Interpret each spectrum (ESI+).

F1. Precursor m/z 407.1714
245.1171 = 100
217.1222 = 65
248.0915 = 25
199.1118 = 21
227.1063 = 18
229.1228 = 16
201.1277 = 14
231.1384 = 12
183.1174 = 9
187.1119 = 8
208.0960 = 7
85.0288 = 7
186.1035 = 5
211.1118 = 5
Composition C21H27O8+; not identified further. RT = 2.7 min.
Peaks: 245.1171 C15H17O3+; 231.1384 C15H19O2+; 229.1228 C15H17O2+; 227.1063 C15H15O2+; 217.1222 C14H17O2+; 211.1118 C15H15O+; 201.1277 C14H17O+; 199.1118 C14H15O+; 187.1119 C13H15O+; 183.1174 C14H15+; 85.0288 C4H5O2+

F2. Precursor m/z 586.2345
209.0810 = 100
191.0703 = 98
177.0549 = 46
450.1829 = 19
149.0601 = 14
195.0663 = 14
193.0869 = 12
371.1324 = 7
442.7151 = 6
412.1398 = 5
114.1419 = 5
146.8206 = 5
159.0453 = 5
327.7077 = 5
Ion C23H40NO16+, likely [M+NH4]+ of C23H36O16; structure open. Class: Prenol lipids. RT = 2.7 min.
Possible structures for C23H36O16 [M+NH4]+ (probability): COC(=O)C1=COC(OC2OC(COC3OC(CO)C(O)C(O)C3O)C(O)C(O)C2O)C2C(C)(O)CCC12O, p=0.12; COC(=O)C1=COC(OC2OC(COC3OC(CO)C(O)C(O)C3O)C(O)C(O)C2O)C2C(C)C(O)CC12O, p=0.06; other, p=0.82
Peaks: 450.1829 C15H32NO14+; 209.0810 C11H13O4+; 195.0663 C10H11O4+; 193.0869 C11H13O3+; 191.0703 C11H11O3+; 177.0549 C10H9O3+; 159.0453 C10H7O2+; 149.0601 C9H9O2+

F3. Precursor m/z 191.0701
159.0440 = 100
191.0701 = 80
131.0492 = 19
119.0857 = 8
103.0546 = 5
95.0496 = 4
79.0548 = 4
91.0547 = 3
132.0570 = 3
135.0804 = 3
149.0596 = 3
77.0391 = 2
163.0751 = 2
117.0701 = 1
Composition C11H11O3+; not identified further. RT = 2.7 min.
Peaks: 191.0701 precursor; 159.0440 C10H7O2+ (loss of CH4O); 131.0492 C9H7O+ (loss of C2H4O2); 119.0857 C9H11+ (loss of C2O3); 103.0546 C8H7+ (loss of C3H4O3); 95.0496 C6H7O+ (loss of C5H4O2)

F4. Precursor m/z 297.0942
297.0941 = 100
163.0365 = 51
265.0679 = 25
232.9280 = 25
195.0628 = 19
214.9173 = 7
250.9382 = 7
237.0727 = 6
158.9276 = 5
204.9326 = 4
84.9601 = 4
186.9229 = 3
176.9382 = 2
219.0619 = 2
Ion C12H18NaO7+, likely [M+Na]+ of C12H18O7; structure open. RT = 2.7 min.
Peaks: 297.0941 precursor; 265.0679 C11H14NaO6+ (loss of CH4O); 195.0628 C8H12NaO4+; 163.0365 C7H8NaO3+

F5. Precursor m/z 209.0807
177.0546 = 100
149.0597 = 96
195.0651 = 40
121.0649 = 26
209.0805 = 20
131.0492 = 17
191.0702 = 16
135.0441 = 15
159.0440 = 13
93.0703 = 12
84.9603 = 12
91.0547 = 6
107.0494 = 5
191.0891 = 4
Composition C11H13O4+; not identified further. RT = 2.7 min.
Peaks: 209.0805 precursor; 195.0651 C10H11O4+ (loss of CH2); 191.0702 C11H11O3+ (loss of H2O); 177.0546 C10H9O3+ (loss of CH4O); 159.0440 C10H7O2+ (loss of CH6O2); 149.0597 C9H9O2+ (loss of C2H4O2); 135.0441 C8H7O2+ (loss of C3H6O2); 131.0492 C9H7O+ (loss of C2H6O3); 121.0649 C8H9O+ (loss of C3H4O3); 107.0494 C7H7O+; 93.0703 C7H9+; 91.0547 C7H7+

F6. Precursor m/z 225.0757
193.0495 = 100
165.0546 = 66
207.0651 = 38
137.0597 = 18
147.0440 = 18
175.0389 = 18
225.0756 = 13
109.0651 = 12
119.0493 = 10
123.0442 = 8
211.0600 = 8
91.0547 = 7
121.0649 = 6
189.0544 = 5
Composition C11H13O5+; not identified further. RT = 2.7 min.
Peaks: 225.0756 precursor; 211.0600 C10H11O5+ (loss of CH2); 207.0651 C11H11O4+ (loss of H2O); 193.0495 C10H9O4+ (loss of CH4O); 189.0544 C11H9O3+ (loss of 2 H2O); 175.0389 C10H7O3+ (loss of CH6O2); 165.0546 C9H9O3+ (loss of C2H4O2); 147.0440 C9H7O2+ (loss of C2H6O3); 137.0597 C8H9O2+ (loss of C3H4O3); 123.0442 C7H7O2+; 121.0649 C8H9O+; 119.0493 C8H7O+; 109.0651 C7H9O+; 91.0547 C7H7+

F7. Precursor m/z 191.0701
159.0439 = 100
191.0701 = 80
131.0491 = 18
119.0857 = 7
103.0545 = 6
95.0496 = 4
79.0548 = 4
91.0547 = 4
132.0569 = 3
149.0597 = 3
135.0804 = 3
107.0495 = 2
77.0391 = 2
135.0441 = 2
Composition C11H11O3+; not identified further. RT = 2.8 min.
Peaks: 191.0701 precursor; 159.0439 C10H7O2+ (loss of CH4O); 131.0491 C9H7O+ (loss of C2H4O2); 119.0857 C9H11+ (loss of C2O3); 103.0545 C8H7+ (loss of C3H4O3); 95.0496 C6H7O+ (loss of C5H4O2); 79.0548 C6H7+

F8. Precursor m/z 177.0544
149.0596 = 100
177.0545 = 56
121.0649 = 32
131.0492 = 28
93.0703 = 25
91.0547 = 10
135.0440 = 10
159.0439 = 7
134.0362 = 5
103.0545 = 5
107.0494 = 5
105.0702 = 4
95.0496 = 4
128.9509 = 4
Composition C10H9O3+; not identified further. Class: Benzofurans. RT = 2.8 min.
Peaks: 177.0545 precursor; 159.0439 C10H7O2+ (loss of H2O); 149.0596 C9H9O2+ (loss of CO); 135.0440 C8H7O2+ (loss of C2H2O); 131.0492 C9H7O+ (loss of CH2O2); 121.0649 C8H9O+ (loss of C2O2); 107.0494 C7H7O+ (loss of C3H2O2); 105.0702 C8H9+ (loss of C2O3); 103.0545 C8H7+ (loss of C2H2O3); 95.0496 C6H7O+ (loss of C4H2O2); 93.0703 C7H9+ (loss of C3O3); 91.0547 C7H7+ (loss of C3H2O3)

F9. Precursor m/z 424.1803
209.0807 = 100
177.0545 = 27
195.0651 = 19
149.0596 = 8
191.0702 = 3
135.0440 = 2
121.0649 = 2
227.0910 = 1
Ion C17H30NO11+, likely [M+NH4]+ of C17H26O11; structure open. Class: Prenol lipids. RT = 2.8 min.
Possible structures for C17H26O11 [M+NH4]+ (probability): Ipolamiide, COC(=O)C1=COC(OC2OC(CO)C(O)C(O)C2O)C2C(C)(O)CCC12O, p=0.29; 5,9-epi-penstemoside, COC(=O)C1=COC(OC2OC(CO)C(O)C(O)C2O)C2C(C)CC(O)C12O, p=0.06; Shanzhiside methyl ester, COC(=O)C1=COC(OC2OC(CO)C(O)C(O)C2O)C2C1C(O)CC2(C)O, p=0.06; other, p=0.59
Peaks: 209.0807 C11H13O4+; 195.0651 C10H11O4+; 177.0545 C10H9O3+; 149.0596 C9H9O2+

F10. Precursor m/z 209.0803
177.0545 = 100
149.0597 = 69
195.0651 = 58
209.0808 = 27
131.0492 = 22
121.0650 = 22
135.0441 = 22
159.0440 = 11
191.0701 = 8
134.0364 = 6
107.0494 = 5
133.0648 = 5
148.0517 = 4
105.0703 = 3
Composition C11H13O4+; not identified further. May be an in-source fragment. RT = 2.8 min.
Peaks: 209.0808 precursor; 195.0651 C10H11O4+ (loss of CH2); 191.0701 C11H11O3+ (loss of H2O); 177.0545 C10H9O3+ (loss of CH4O); 159.0440 C10H7O2+ (loss of CH6O2); 149.0597 C9H9O2+ (loss of C2H4O2); 135.0441 C8H7O2+ (loss of C3H6O2); 133.0648 C9H9O+ (loss of C2H4O3); 131.0492 C9H7O+ (loss of C2H6O3); 121.0650 C8H9O+ (loss of C3H4O3); 107.0494 C7H7O+

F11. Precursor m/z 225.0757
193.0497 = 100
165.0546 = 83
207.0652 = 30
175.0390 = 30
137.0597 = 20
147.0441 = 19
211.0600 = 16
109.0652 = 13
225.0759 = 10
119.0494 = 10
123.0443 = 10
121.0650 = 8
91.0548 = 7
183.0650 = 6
Composition C11H13O5+; not identified further. RT = 2.9 min.
Peaks: 225.0759 precursor; 211.0600 C10H11O5+ (loss of CH2); 207.0652 C11H11O4+ (loss of H2O); 193.0497 C10H9O4+ (loss of CH4O); 183.0650 C9H11O4+ (loss of C2H2O); 175.0390 C10H7O3+ (loss of CH6O2); 165.0546 C9H9O3+ (loss of C2H4O2); 147.0441 C9H7O2+ (loss of C2H6O3); 137.0597 C8H9O2+ (loss of C3H4O3); 123.0443 C7H7O2+; 121.0650 C8H9O+; 119.0494 C8H7O+; 109.0652 C7H9O+; 91.0548 C7H7+

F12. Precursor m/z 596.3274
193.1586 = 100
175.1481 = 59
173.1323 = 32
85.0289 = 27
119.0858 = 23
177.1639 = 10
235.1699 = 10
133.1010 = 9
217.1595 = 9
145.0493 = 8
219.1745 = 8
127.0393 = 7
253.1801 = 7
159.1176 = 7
Ion C27H50NO13+, likely [M+NH4]+ of C27H46O13; structure open. RT = 2.9 min.
Peaks: 253.1801 C15H25O3+; 235.1699 C15H23O2+; 219.1745 C15H23O+; 217.1595 C15H21O+; 193.1586 C13H21O+; 177.1639 C13H21+; 175.1481 C13H19+; 173.1323 C13H17+; 159.1176 C12H15+; 145.0493 C6H9O4+; 133.1010 C10H13+; 127.0393 C6H7O3+; 119.0858 C9H11+; 85.0289 C4H5O2+

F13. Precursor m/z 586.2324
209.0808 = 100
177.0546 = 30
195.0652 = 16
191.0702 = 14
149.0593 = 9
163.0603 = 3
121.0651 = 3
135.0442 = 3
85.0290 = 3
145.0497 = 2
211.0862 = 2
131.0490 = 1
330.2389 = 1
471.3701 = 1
Ion C23H40NO16+, likely [M+NH4]+ of C23H36O16; structure open. Class: Prenol lipids. RT = 2.9 min.
Possible structures for C23H36O16 [M+NH4]+ (probability): COC(=O)C1=COC(OC2OC(COC3OC(CO)C(O)C(O)C3O)C(O)C(O)C2O)C2C(C)(O)CCC12O, p=0.12; COC(=O)C1=COC(OC2OC(COC3OC(CO)C(O)C(O)C3O)C(O)C(O)C2O)C2C(C)C(O)CC12O, p=0.06; other, p=0.82
Peaks: 209.0808 C11H13O4+; 195.0652 C10H11O4+; 191.0702 C11H11O3+; 177.0546 C10H9O3+; 149.0593 C9H9O2+

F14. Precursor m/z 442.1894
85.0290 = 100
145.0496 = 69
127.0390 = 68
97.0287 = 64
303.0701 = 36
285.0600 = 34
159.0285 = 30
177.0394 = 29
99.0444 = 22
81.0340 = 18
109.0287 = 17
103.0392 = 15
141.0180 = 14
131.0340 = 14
Ion C17H32NO12+, likely [M+NH4]+ of C17H28O12; structure open. RT = 2.9 min.
Peaks: 177.0394 C6H9O6+; 159.0285 C6H7O5+; 145.0496 C6H9O4+; 141.0180 C6H5O4+; 131.0340 C5H7O4+; 127.0390 C6H7O3+; 109.0287 C6H5O2+; 103.0392 C4H7O3+; 99.0444 C5H7O2+; 97.0287 C5H5O2+; 85.0290 C4H5O2+; 81.0340 C5H5O+

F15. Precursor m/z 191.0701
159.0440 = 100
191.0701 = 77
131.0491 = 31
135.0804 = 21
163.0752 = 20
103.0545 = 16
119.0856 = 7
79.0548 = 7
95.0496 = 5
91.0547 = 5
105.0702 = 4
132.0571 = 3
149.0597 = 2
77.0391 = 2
Composition C11H11O3+; not identified further. May be an in-source fragment. RT = 2.9 min.
Peaks: 191.0701 precursor; 163.0752 C10H11O2+ (loss of CO); 159.0440 C10H7O2+ (loss of CH4O); 135.0804 C9H11O+ (loss of C2O2); 131.0491 C9H7O+ (loss of C2H4O2); 119.0856 C9H11+ (loss of C2O3); 105.0702 C8H9+ (loss of C3H2O3); 103.0545 C8H7+ (loss of C3H4O3); 95.0496 C6H7O+ (loss of C5H4O2); 91.0547 C7H7+; 79.0548 C6H7+

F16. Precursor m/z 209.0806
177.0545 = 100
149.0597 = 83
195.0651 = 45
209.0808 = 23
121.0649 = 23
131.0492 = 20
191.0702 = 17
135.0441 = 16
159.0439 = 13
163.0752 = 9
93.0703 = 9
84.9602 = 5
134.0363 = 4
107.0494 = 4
Composition C11H13O4+; not identified further. May be an in-source fragment. RT = 2.9 min.
Peaks: 209.0808 precursor; 195.0651 C10H11O4+ (loss of CH2); 191.0702 C11H11O3+ (loss of H2O); 177.0545 C10H9O3+ (loss of CH4O); 163.0752 C10H11O2+ (loss of CH2O2); 159.0439 C10H7O2+ (loss of CH6O2); 149.0597 C9H9O2+ (loss of C2H4O2); 135.0441 C8H7O2+ (loss of C3H6O2); 131.0492 C9H7O+ (loss of C2H6O3); 121.0649 C8H9O+ (loss of C3H4O3); 107.0494 C7H7O+; 93.0703 C7H9+

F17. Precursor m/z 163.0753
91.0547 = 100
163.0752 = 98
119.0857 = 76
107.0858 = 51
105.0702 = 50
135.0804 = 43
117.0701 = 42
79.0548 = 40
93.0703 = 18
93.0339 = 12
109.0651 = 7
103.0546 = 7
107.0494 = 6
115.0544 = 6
Composition C10H11O2+; not identified further. RT = 2.9 min.
Peaks: 163.0752 precursor; 135.0804 C9H11O+ (loss of CO); 119.0857 C9H11+ (loss of CO2); 117.0701 C9H9+ (loss of CH2O2); 115.0544 C9H7+ (loss of CH4O2); 109.0651 C7H9O+ (loss of C3H2O); 107.0858 C8H11+ (loss of C2O2); 107.0494 C7H7O+ (loss of C3H4O); 105.0702 C8H9+ (loss of C2H2O2); 103.0546 C8H7+ (loss of C2H4O2); 93.0703 C7H9+ (loss of C3H2O2); 93.0339 C6H5O+ (loss of C4H6O); 91.0547 C7H7+ (loss of C3H4O2); 79.0548 C6H7+ (loss of C4H4O2)

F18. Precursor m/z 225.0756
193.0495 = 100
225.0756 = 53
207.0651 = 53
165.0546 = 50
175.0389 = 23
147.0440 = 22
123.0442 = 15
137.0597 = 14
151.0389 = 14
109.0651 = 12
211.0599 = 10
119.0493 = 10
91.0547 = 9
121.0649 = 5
Composition C11H13O5+; not identified further. RT = 3.0 min.
Peaks: 225.0756 precursor; 211.0599 C10H11O5+ (loss of CH2); 207.0651 C11H11O4+ (loss of H2O); 193.0495 C10H9O4+ (loss of CH4O); 175.0389 C10H7O3+ (loss of CH6O2); 165.0546 C9H9O3+ (loss of C2H4O2); 151.0389 C8H7O3+ (loss of C3H6O2); 147.0440 C9H7O2+ (loss of C2H6O3); 137.0597 C8H9O2+ (loss of C3H4O3); 123.0442 C7H7O2+; 121.0649 C8H9O+; 119.0493 C8H7O+; 109.0651 C7H9O+; 91.0547 C7H7+

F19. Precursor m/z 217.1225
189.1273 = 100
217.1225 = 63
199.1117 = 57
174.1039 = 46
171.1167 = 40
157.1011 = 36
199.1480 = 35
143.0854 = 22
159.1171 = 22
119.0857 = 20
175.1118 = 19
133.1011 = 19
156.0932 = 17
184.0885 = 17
Composition C14H17O2+; not identified further. RT = 3.0 min.
Peaks: 217.1225 precursor; 199.1117 C14H15O+ (loss of H2O); 189.1273 C13H17O+ (loss of CO); 184.0885 C13H12O+•; 175.1118 C12H15O+ (loss of C2H2O); 174.1039 C12H14O+•; 171.1167 C13H15+ (loss of CH2O2); 159.1171 C12H15+ (loss of C2H2O2); 157.1011 C12H13+ (loss of C2H4O2); 156.0932 C12H12+•; 143.0854 C11H11+ (loss of C3H6O2); 133.1011 C10H13+ (loss of C4H4O2); 119.0857 C9H11+ (loss of C5H6O2)

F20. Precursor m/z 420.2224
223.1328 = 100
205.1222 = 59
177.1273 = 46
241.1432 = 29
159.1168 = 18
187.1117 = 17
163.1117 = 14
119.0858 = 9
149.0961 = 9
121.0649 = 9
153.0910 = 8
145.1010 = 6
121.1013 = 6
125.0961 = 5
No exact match. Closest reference: a known compound, C=CC1(C)CC(O)C2C(C)C(=O)OC2C1C(C)=COC1OC(CO)C(O)C(O)C1O ([M+NH4]+ 446.2385), shifted by -26.0157 (-C2H2). Formula C19H30O9, [M+NH4]+. The formula is firmer than the structure. RT = 3.0 min.
Peaks: 241.1432 C13H21O4+; 223.1328 C13H19O3+; 205.1222 C13H17O2+; 187.1117 C13H15O+; 177.1273 C12H17O+; 159.1168 C12H15+; 153.0910 C9H13O2+; 149.0961 C10H13O+; 145.1010 C11H13+; 121.1013 C9H13+; 121.0649 C8H9O+; 119.0858 C9H11+

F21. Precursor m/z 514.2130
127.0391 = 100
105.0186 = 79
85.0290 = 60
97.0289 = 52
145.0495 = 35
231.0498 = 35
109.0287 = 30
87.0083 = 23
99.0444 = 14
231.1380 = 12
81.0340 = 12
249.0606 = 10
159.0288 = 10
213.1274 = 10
Ion C20H36NO14+, likely [M+NH4]+ of C20H32O14; structure open. RT = 3.0 min.
Peaks: 249.0606 C9H13O8+; 231.1380 C15H19O2+; 231.0498 C9H11O7+; 213.1274 C15H17O+; 159.0288 C6H7O5+; 145.0495 C6H9O4+; 127.0391 C6H7O3+; 109.0287 C6H5O2+; 105.0186 C3H5O4+; 99.0444 C5H7O2+; 97.0289 C5H5O2+; 87.0083 C3H3O3+; 85.0290 C4H5O2+; 81.0340 C5H5O+

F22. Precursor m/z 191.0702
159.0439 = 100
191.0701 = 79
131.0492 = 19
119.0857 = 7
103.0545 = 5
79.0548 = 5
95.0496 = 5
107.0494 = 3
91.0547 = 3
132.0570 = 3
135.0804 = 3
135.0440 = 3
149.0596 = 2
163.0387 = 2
Composition C11H11O3+; not identified further. RT = 3.0 min.
Peaks: 191.0701 precursor; 159.0439 C10H7O2+ (loss of CH4O); 131.0492 C9H7O+ (loss of C2H4O2); 119.0857 C9H11+ (loss of C2O3); 103.0545 C8H7+ (loss of C3H4O3); 95.0496 C6H7O+ (loss of C5H4O2); 79.0548 C6H7+

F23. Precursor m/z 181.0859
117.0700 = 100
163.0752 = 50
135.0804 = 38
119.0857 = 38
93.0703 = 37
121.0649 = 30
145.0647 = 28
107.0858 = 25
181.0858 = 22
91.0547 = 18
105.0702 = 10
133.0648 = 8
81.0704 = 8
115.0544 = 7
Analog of Loliolide (CC1(C)CC(O)CC2(C)OC(=O)C=C12); mass difference -16.0313, -CH4. That gives C10H12O3 ([M+H]+). The scaffold is a hypothesis. RT = 3.0 min.
Peaks: 181.0858 precursor; 163.0752 C10H11O2+ (loss of H2O); 145.0647 C10H9O+ (loss of 2 H2O); 135.0804 C9H11O+ (loss of CH2O2); 121.0649 C8H9O+ (loss of C2H4O2); 119.0857 C9H11+ (loss of CH2O3); 117.0700 C9H9+ (loss of CH2O2 + H2O); 115.0544 C9H7+ (loss of CH6O3); 107.0858 C8H11+ (loss of C2H2O3); 105.0702 C8H9+ (loss of C2H4O3); 93.0703 C7H9+ (loss of C3H4O3); 91.0547 C7H7+ (loss of C3H6O3); 81.0704 C6H9+

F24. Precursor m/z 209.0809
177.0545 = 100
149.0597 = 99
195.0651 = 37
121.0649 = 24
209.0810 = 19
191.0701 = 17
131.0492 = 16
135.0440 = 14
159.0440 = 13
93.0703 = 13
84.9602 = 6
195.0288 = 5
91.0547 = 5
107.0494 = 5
Composition C11H13O4+; not identified further. RT = 3.0 min.
Peaks: 209.0810 precursor; 195.0651 C10H11O4+ (loss of CH2); 191.0701 C11H11O3+ (loss of H2O); 177.0545 C10H9O3+ (loss of CH4O); 159.0440 C10H7O2+ (loss of CH6O2); 149.0597 C9H9O2+ (loss of C2H4O2); 135.0440 C8H7O2+ (loss of C3H6O2); 131.0492 C9H7O+ (loss of C2H6O3); 121.0649 C8H9O+ (loss of C3H4O3); 107.0494 C7H7O+; 93.0703 C7H9+; 91.0547 C7H7+

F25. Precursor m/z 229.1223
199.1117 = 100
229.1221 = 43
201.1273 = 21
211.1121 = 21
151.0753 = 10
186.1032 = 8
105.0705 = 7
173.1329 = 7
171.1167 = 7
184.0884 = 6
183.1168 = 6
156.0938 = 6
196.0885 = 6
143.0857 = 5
Composition C15H17O2+; not identified further. May be an in-source fragment. RT = 3.0 min.
Peaks: 229.1221 precursor; 211.1121 C15H15O+ (loss of H2O); 201.1273 C14H17O+ (loss of CO); 199.1117 C14H15O+ (loss of CH2O); 183.1168 C14H15+ (loss of CH2O2); 173.1329 C13H17+ (loss of C2O2); 171.1167 C13H15+ (loss of C2H2O2); 151.0753 C9H11O2+ (loss of C6H6); 143.0857 C11H11+ (loss of C4H6O2); 105.0705 C8H9+

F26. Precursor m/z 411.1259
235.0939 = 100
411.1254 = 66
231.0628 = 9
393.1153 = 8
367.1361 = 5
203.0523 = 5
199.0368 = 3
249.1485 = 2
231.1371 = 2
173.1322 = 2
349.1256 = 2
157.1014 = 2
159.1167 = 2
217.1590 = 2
Ion C17H24NaO10+, likely [M+Na]+ of C17H24O10; structure open. RT = 3.1 min.
Peaks: 411.1254 precursor; 393.1153 C17H22NaO9+ (loss of H2O); 367.1361 C16H24NaO8+ (loss of CO2); 235.0939 C11H16NaO4+; 231.0628 C11H12NaO4+; 203.0523 C6H12NaO6+

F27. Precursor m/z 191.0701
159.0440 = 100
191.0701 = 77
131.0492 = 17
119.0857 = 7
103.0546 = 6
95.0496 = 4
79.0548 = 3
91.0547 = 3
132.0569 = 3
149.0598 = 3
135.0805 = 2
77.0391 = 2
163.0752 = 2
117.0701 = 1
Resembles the [M+H-H2O]+ spectrum of Sinapyl alcohol (COc1cc(C=CCO)cc(OC)c1O, m/z 193.0859); the precursor differs by -H2. That gives C11H11O3+. The link is tentative. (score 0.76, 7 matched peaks). RT = 3.1 min.
Peaks: 191.0701 precursor; 163.0752 C10H11O2+ (loss of CO); 159.0440 C10H7O2+ (loss of CH4O); 149.0598 C9H9O2+ (loss of C2H2O); 135.0805 C9H11O+ (loss of C2O2); 131.0492 C9H7O+ (loss of C2H4O2); 119.0857 C9H11+ (loss of C2O3); 117.0701 C9H9+ (loss of C2H2O3); 103.0546 C8H7+ (loss of C3H4O3); 95.0496 C6H7O+ (loss of C5H4O2); 91.0547 C7H7+; 79.0548 C6H7+; 77.0391 C6H5+

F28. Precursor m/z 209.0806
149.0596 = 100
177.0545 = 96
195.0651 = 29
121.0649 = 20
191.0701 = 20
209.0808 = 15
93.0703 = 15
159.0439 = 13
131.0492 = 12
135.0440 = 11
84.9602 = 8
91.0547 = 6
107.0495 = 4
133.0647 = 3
Composition C11H13O4+; not identified further. RT = 3.1 min.
Peaks: 209.0808 precursor; 195.0651 C10H11O4+ (loss of CH2); 191.0701 C11H11O3+ (loss of H2O); 177.0545 C10H9O3+ (loss of CH4O); 159.0439 C10H7O2+ (loss of CH6O2); 149.0596 C9H9O2+ (loss of C2H4O2); 135.0440 C8H7O2+ (loss of C3H6O2); 131.0492 C9H7O+ (loss of C2H6O3); 121.0649 C8H9O+ (loss of C3H4O3); 93.0703 C7H9+; 91.0547 C7H7+

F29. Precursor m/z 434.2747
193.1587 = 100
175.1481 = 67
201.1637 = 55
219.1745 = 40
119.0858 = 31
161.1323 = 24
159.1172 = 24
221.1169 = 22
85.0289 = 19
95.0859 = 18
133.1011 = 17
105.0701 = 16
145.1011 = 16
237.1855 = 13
Ion C21H40NO8+, likely [M+NH4]+ of C21H36O8; structure open. RT = 3.1 min.
Peaks: 237.1855 C15H25O2+; 221.1169 C13H17O3+; 219.1745 C15H23O+; 201.1637 C15H21+; 193.1587 C13H21O+; 175.1481 C13H19+; 161.1323 C12H17+; 159.1172 C12H15+; 145.1011 C11H13+; 133.1011 C10H13+; 119.0858 C9H11+; 105.0701 C8H9+; 95.0859 C7H11+; 85.0289 C4H5O2+

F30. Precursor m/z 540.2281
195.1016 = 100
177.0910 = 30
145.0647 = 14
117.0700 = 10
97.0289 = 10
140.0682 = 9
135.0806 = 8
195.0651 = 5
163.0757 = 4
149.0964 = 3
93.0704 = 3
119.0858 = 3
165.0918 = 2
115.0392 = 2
Ion C22H38NO14+, likely [M+NH4]+ of C22H34O14; structure open. RT = 3.1 min.
Peaks: 195.1016 C11H15O3+; 195.0651 C10H11O4+; 177.0910 C11H13O2+; 163.0757 C10H11O2+; 145.0647 C10H9O+; 135.0806 C9H11O+; 117.0700 C9H9+; 97.0289 C5H5O2+

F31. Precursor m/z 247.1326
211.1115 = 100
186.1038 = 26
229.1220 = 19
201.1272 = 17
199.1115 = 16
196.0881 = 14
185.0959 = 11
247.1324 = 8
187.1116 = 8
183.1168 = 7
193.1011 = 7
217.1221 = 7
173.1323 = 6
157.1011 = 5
Composition C15H19O3+; not identified further. RT = 3.1 min.
Peaks: 247.1324 precursor; 229.1220 C15H17O2+ (loss of H2O); 217.1221 C14H17O2+ (loss of CH2O); 211.1115 C15H15O+ (loss of 2 H2O); 201.1272 C14H17O+ (loss of CH2O2); 199.1115 C14H15O+ (loss of CH4O2); 196.0881 C14H12O+•; 193.1011 C15H13+ (loss of 3 H2O); 187.1116 C13H15O+ (loss of C2H4O2); 186.1038 C13H14O+•; 185.0959 C13H13O+ (loss of C2H6O2); 183.1168 C14H15+ (loss of CH2O2 + H2O); 173.1323 C13H17+ (loss of C2H2O3); 157.1011 C12H13+ (loss of C3H6O3)

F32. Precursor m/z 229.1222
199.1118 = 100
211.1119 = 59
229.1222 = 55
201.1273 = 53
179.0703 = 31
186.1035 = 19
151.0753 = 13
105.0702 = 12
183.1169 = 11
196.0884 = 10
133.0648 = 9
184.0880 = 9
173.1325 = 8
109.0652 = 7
Composition C15H17O2+; not identified further. RT = 3.2 min.
Peaks: 229.1222 precursor; 211.1119 C15H15O+ (loss of H2O); 201.1273 C14H17O+ (loss of CO); 199.1118 C14H15O+ (loss of CH2O); 196.0884 C14H12O+•; 186.1035 C13H14O+•; 183.1169 C14H15+ (loss of CH2O2); 173.1325 C13H17+ (loss of C2O2); 151.0753 C9H11O2+ (loss of C6H6); 133.0648 C9H9O+ (loss of C6H8O); 109.0652 C7H9O+; 105.0702 C8H9+

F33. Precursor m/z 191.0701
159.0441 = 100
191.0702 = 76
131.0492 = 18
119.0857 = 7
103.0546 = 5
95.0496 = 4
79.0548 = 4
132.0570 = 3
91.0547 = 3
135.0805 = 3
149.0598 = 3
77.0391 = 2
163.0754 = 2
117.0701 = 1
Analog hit: Sinapyl alcohol | COc1cc(C=CCO)cc(OC)c1O | [M+H-H2O]+ | delta -2.0157 | -H2. Ion formula C11H11O3+. The scaffold is a hypothesis. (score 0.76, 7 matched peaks). RT = 3.2 min.
Peaks: 191.0702 precursor; 163.0754 C10H11O2+ (loss of CO); 159.0441 C10H7O2+ (loss of CH4O); 149.0598 C9H9O2+ (loss of C2H2O); 135.0805 C9H11O+ (loss of C2O2); 131.0492 C9H7O+ (loss of C2H4O2); 119.0857 C9H11+ (loss of C2O3); 117.0701 C9H9+ (loss of C2H2O3); 103.0546 C8H7+ (loss of C3H4O3); 95.0496 C6H7O+ (loss of C5H4O2); 91.0547 C7H7+; 79.0548 C6H7+; 77.0391 C6H5+

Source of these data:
Organism or sample type: Stachytarpheta cayennensis
Instrument: Q Exactive
Method: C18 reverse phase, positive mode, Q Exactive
Extract: methanol-water (4:1)
Latitude and longitude as deposited: 21.62 N, 158.02 W
Material: plant
Study: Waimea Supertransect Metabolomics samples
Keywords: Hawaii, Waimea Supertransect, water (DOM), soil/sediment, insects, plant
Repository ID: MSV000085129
